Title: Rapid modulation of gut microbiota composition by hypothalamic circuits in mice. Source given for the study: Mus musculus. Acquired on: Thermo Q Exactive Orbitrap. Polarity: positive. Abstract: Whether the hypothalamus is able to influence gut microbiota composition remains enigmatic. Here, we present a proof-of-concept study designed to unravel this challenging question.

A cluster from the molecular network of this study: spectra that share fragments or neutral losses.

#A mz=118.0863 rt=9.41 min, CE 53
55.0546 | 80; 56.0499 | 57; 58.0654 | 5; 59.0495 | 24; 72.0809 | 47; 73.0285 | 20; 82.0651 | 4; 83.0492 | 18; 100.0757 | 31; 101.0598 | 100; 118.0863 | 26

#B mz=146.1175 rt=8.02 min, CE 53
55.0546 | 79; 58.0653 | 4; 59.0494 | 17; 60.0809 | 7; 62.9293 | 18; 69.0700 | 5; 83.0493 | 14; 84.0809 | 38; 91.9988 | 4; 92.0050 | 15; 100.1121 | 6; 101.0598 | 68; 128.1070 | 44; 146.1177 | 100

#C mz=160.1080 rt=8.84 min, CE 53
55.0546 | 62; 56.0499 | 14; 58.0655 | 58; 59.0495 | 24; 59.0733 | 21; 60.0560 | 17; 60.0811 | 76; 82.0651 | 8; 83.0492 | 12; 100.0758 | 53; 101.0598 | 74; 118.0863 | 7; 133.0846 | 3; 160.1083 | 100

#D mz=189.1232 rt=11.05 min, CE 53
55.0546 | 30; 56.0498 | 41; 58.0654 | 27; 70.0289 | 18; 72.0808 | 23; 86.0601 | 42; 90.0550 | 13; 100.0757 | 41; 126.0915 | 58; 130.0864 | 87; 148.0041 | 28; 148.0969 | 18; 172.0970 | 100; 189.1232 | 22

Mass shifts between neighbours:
B - A: 28.0312 (+C2H4)
D - A: 71.0369 (+C3H5NO)
C - A: 42.0217 (+CH2N2)

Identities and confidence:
A: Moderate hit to 5-aminopentanoate, O=C(O)CCCCN; C5H11NO2 as [M+H]+. The formula is firmer than the structure. The isomer 3-Amino-2,2-dimethylpropanoic acid (CC(C)(CN)C(=O)O) fits about as well.
B: Peaks explained: 101.0598 C5H9O2+, 55.0546 C4H7+. Ion formula C7H16NO2+; adduct and structure open.
D: Likely formula C8H16N2O3 ([M+H]+, ion C8H17N2O3+). Likely class: Carboxylic acids and derivatives.
C: Assigned ions: 101.0598 C5H9O2+, 100.0758 C5H10NO+, 60.0811 C3H10N+, 59.0495 C3H7O+, 58.0655 C3H8N+, 55.0546 C4H7+. Likely formula C6H13N3O2 ([M+H]+, ion C6H14N3O2+).
